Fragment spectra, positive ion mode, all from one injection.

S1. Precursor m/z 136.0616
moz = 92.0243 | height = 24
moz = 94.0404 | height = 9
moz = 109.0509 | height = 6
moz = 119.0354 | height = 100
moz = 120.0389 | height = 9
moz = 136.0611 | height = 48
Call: Composition C5H6N5+; not identified further. Class: Imidazopyrimidines. Estimated probability 1.00. Observed at 0.3 min.
Peaks:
  92.0243 = C4H2N3+
  94.0404 = C4H4N3+
  109.0509 = C4H5N4+
  119.0354 = C5H3N4+
  136.0611 = C5H6N5+ precursor

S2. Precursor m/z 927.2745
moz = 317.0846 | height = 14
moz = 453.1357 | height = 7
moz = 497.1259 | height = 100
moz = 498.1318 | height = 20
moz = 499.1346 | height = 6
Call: Not annotated. Observed at 1.7 min.

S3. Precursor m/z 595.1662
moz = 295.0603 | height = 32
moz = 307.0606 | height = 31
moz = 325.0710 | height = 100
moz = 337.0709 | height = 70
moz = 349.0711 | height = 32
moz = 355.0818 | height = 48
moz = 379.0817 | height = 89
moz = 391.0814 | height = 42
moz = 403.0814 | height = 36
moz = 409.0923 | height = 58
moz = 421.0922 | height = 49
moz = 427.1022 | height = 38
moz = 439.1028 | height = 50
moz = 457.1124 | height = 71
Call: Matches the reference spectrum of Vicenin 2. Formula C27H30O15, ion [M+H]+, structure O=c1cc(-c2ccc(O)cc2)oc2c(C3OC(CO)C(O)C(O)C3O)c(O)c(C3OC(CO)C(O)C(O)C3O)c(O)c12. Could also be 5,7-dihydroxy-3-(4-hydroxyphenyl)-6,8-bis[3,4,5-trihydroxy-6-(hydroxymethyl)oxan-2-yl]chromen-4-one (O=c1c(-c2ccc(O)cc2)coc2c(C3OC(CO)C(O)C(O)C3O)c(O)c(C3OC(CO)C(O)C(O)C3O)c(O)c12). Observed at 3.4 min.
Peaks:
  295.0603 = C17H11O5+
  307.0606 = C18H11O5+
  325.0710 = C18H13O6+
  337.0709 = C19H13O6+
  355.0818 = C19H15O7+
  427.1022 = C22H19O9+
  457.1124 = C23H21O10+

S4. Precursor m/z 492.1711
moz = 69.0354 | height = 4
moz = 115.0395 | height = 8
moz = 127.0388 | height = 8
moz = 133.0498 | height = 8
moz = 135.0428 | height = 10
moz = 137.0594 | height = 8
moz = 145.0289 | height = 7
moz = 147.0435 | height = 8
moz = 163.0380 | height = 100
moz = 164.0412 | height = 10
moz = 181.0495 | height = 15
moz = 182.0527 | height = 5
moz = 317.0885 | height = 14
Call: Likely formula C20H26O13 ([M+NH4]+, ion C20H30NO13+). Estimated probability 0.98. Observed at 2.0 min.
Structure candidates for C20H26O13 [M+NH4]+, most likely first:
  Caffeic acid [apiosyl-(1->6)-glucosyl] ester, O=C(C=Cc1ccc(O)c(O)c1)OC1OC(COC2OCC(O)(CO)C2O)C(O)C(O)C1O, p=12%
  O=C(C=Cc1ccc(O)c(O)c1)OC1OC(CO)C(O)C(O)C1OC1OCC(O)(CO)C1O (in silico), p=5%
  not listed, p=83%
Peaks:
  115.0395 = C5H7O3+
  127.0388 = C6H7O3+
  133.0498 = C5H9O4+
  137.0594 = C8H9O2+
  145.0289 = C9H5O2+
  147.0435 = C9H7O2+
  163.0380 = C9H7O3+
  181.0495 = C9H9O4+

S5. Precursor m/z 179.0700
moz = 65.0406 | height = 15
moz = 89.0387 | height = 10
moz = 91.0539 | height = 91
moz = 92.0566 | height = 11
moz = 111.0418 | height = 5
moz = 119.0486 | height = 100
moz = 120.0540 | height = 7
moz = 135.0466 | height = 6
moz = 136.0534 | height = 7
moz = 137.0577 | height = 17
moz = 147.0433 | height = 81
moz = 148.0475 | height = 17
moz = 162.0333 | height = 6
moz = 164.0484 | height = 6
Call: Composition C10H11O3+; not identified further. Another ion of the same compound would help confirm this. Estimated probability 0.98. Observed at 0.4 min.
Peaks:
  89.0387 = C7H5+
  91.0539 = C7H7+
  119.0486 = C8H7O+
  147.0433 = C9H7O2+

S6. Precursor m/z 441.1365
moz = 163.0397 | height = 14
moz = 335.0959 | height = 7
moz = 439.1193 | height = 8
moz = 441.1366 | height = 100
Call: Likely formula C18H26O11 ([M+Na]+, ion C18H26NaO11+). Another ion of the same compound would help confirm this. Estimated probability 0.93. Observed at 2.3 min.
Peaks:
  163.0397 = C9H7O3+
  335.0959 = C13H19O10+
  441.1366 = C18H26NaO11+ precursor

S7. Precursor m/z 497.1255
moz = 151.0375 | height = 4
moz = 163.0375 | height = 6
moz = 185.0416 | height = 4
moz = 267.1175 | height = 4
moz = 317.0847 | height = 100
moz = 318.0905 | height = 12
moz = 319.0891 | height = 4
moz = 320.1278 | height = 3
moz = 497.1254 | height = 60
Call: Likely formula C20H26O13 ([M+Na]+, ion C20H26NaO13+). Estimated probability 0.96. Observed at 1.7 min.
Structure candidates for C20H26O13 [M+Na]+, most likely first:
  Caffeic acid [apiosyl-(1->6)-glucosyl] ester, O=C(C=Cc1ccc(O)c(O)c1)OC1OC(COC2OCC(O)(CO)C2O)C(O)C(O)C1O, p=9%
  O=C(C=Cc1ccc(O)c(O)c1)OC1OC(COC2OCC(O)C(O)C2O)C(O)C(O)C1O (in silico), p=4%
  not listed, p=87%
Peaks:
  185.0416 = C6H10NaO5+
  317.0847 = C11H18NaO9+
  497.1254 = C20H26NaO13+ precursor

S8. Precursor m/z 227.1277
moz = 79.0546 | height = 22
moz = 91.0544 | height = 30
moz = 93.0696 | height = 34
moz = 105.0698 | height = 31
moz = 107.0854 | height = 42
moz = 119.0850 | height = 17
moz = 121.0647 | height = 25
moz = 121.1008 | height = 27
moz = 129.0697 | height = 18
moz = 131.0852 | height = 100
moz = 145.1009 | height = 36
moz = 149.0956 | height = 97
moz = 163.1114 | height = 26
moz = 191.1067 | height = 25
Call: [M+H]+, C12H18O4, O=C(O)CC1CCC(=O)C1CC=CCCO, 12-hydroxyjasmonic acid [level 2]. Observed at 3.1 min.
Peaks:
  79.0546 = C6H7+
  91.0544 = C7H7+
  93.0696 = C7H9+
  105.0698 = C8H9+
  107.0854 = C8H11+
  119.0850 = C9H11+
  121.0647 = C8H9O+
  121.1008 = C9H13+
  129.0697 = C10H9+
  131.0852 = C10H11+
  145.1009 = C11H13+
  149.0956 = C10H13O+
  163.1114 = C11H15O+
  191.1067 = C12H15O2+

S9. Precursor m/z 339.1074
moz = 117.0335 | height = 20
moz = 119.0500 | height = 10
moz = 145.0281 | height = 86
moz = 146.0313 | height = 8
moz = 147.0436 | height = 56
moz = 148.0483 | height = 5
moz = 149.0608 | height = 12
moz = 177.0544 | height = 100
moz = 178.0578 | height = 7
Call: Composition C16H19O8+; not identified further. Estimated probability 1.00. Observed at 3.2 min.
Peaks:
  117.0335 = C8H5O+
  145.0281 = C9H5O2+
  147.0436 = C9H7O2+
  177.0544 = C10H9O3+

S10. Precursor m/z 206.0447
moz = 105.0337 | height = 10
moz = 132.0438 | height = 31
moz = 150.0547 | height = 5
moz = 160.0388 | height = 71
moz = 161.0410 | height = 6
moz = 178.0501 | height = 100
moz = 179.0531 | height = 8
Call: Level 2: xanthurenic acid | C10H7NO4 | [M+H]+ | O=c1cc(C(=O)O)[nH]c2c(O)cccc12 The isomer 6-hydroxykynurenic acid (O=C(O)c1cc(=O)c2cc(O)ccc2[nH]1) fits about as well. Observed at 0.7 min.
Peaks:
  132.0438 = C8H6NO+
  160.0388 = C9H6NO2+
  178.0501 = C9H8NO3+

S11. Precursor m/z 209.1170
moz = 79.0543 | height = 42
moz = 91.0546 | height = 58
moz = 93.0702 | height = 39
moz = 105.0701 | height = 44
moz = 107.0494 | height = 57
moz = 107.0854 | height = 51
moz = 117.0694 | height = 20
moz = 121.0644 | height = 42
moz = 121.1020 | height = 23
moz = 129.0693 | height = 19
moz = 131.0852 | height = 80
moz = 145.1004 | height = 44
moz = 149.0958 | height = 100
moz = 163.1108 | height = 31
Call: Composition C12H17O3+; not identified further. Estimated probability 1.00. Observed at 3.2 min.
Peaks:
  79.0543 = C6H7+
  91.0546 = C7H7+
  93.0702 = C7H9+
  105.0701 = C8H9+
  107.0494 = C7H7O+
  107.0854 = C8H11+
  117.0694 = C9H9+
  121.0644 = C8H9O+
  121.1020 = C9H13+
  129.0693 = C10H9+
  131.0852 = C10H11+
  145.1004 = C11H13+
  149.0958 = C10H13O+
  163.1108 = C11H15O+

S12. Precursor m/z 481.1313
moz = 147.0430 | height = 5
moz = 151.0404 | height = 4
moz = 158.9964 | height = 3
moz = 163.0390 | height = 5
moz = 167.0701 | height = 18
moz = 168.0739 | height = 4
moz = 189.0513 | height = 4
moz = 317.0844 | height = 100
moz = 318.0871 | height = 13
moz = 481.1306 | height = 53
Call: Likely formula C20H26O12 ([M+Na]+, ion C20H26NaO12+). Estimated probability 0.94. Observed at 2.9 min.
Peaks:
  147.0430 = C9H7O2+
  163.0390 = C9H7O3+
  167.0701 = C9H11O3+
  189.0513 = C9H10NaO3+
  317.0844 = C11H18NaO9+
  481.1306 = C20H26NaO12+ precursor

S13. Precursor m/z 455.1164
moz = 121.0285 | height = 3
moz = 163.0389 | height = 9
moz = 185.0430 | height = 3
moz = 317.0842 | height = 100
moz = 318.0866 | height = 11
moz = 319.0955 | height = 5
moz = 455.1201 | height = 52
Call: Unassigned. Observed at 0.9 min.

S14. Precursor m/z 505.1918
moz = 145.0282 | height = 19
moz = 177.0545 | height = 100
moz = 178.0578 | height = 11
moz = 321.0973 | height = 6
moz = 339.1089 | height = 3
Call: Likely formula C22H32O13 ([M+H]+, ion C22H33O13+). Estimated probability 0.99. Observed at 3.4 min.
Structure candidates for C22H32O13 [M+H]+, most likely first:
  COc1cc(C=CC(=O)OCC2OC(OCC(O)C(O)C(O)C(C)O)C(O)C(O)C2O)ccc1O (in silico), p=20%
  not listed, p=80%
Peaks:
  145.0282 = C9H5O2+
  177.0545 = C10H9O3+

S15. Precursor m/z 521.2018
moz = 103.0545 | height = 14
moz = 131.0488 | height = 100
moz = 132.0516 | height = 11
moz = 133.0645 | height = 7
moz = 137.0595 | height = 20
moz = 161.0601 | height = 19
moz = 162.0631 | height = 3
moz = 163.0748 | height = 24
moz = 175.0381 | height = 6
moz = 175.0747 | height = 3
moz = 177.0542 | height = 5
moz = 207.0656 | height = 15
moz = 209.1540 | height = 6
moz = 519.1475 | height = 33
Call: Likely formula C26H32O11 ([M+H]+, ion C26H33O11+). Estimated probability 0.92. Observed at 3.3 min.
Peaks:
  103.0545 = C8H7+
  131.0488 = C9H7O+
  133.0645 = C9H9O+
  137.0595 = C8H9O2+
  161.0601 = C10H9O2+
  163.0748 = C10H11O2+
  175.0381 = C10H7O3+
  177.0542 = C10H9O3+
  207.0656 = C11H11O4+
  209.1540 = C13H21O2+

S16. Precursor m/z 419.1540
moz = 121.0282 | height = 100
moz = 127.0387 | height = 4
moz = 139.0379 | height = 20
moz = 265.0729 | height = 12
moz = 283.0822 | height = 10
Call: Likely formula C18H26O11 ([M+H]+, ion C18H27O11+). Estimated probability 1.00. Observed at 2.3 min.
Structure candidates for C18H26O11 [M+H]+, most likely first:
  CC(O)(COC1OC(COC(=O)c2ccc(O)cc2)C(O)C(O)C1O)C(O)CO, p=21%
  not listed, p=79%
Peaks:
  121.0282 = C7H5O2+
  139.0379 = C7H7O3+

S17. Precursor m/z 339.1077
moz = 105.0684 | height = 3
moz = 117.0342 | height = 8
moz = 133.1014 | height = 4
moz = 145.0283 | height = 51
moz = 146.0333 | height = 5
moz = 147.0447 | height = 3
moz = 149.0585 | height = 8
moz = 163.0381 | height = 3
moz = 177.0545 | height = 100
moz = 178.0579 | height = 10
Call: Composition C16H19O8+; not identified further. Estimated probability 0.99. Observed at 3.0 min.
Peaks:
  117.0342 = C8H5O+
  133.1014 = C10H13+
  145.0283 = C9H5O2+
  177.0545 = C10H9O3+

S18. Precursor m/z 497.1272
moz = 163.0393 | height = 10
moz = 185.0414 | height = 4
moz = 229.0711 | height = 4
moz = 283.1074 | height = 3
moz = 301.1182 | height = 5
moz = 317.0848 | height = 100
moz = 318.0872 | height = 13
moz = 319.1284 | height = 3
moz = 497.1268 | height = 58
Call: Likely formula C20H26O13 ([M+Na]+, ion C20H26NaO13+). Estimated probability 0.96. Observed at 1.9 min.
Structure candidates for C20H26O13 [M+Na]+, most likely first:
  Caffeic acid [apiosyl-(1->6)-glucosyl] ester, O=C(C=Cc1ccc(O)c(O)c1)OC1OC(COC2OCC(O)(CO)C2O)C(O)C(O)C1O, p=9%
  O=C(C=Cc1ccc(O)c(O)c1)OC1OC(COC2OCC(O)C(O)C2O)C(O)C(O)C1O (in silico), p=4%
  not listed, p=87%
Peaks:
  163.0393 = C9H7O3+
  185.0414 = C6H10NaO5+
  229.0711 = C10H13O6+
  317.0848 = C11H18NaO9+
  497.1268 = C20H26NaO13+ precursor

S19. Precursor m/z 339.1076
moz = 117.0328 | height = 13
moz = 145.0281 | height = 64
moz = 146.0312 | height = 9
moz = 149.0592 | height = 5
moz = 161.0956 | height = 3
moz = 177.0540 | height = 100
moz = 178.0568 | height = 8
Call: Composition C16H19O8+; not identified further. Estimated probability 0.99. Observed at 3.0 min.
Peaks:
  117.0328 = C8H5O+
  145.0281 = C9H5O2+
  149.0592 = C9H9O2+
  177.0540 = C10H9O3+

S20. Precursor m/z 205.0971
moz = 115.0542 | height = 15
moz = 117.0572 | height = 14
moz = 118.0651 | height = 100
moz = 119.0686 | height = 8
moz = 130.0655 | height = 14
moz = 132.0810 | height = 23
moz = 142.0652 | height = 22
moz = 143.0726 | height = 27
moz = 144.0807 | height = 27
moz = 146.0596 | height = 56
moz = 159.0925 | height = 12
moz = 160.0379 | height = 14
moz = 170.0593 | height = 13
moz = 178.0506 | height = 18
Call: C11H12N2O2, seen as [M+H]+. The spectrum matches Tryptophan, NC(Cc1c[nH]c2ccccc12)C(=O)O (MSI level 2). Observed at 0.9 min.
Peaks:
  115.0542 = C9H7+
  117.0572 = C8H7N+•
  118.0651 = C8H8N+ (piece *c1c[nH]c2ccccc12)
  130.0655 = C9H8N+ indolylmethyl (quinolinium)
  132.0810 = C9H10N+ (piece *Cc1c[nH]c2ccccc12)
  142.0652 = C10H8N+
  143.0726 = C10H9N+•
  144.0807 = C10H10N+
  146.0596 = C9H8NO+
  170.0593 = C11H8NO+

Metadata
Source given for the study: food metagenome
Mass spectrometer: maXis
Study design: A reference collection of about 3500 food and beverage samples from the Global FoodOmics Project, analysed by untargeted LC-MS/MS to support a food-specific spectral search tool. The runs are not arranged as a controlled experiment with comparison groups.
Material: food and beverage
Extract: ethanol
Method: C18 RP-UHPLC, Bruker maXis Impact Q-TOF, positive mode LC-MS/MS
Study: Global Foodomics dataset 3500
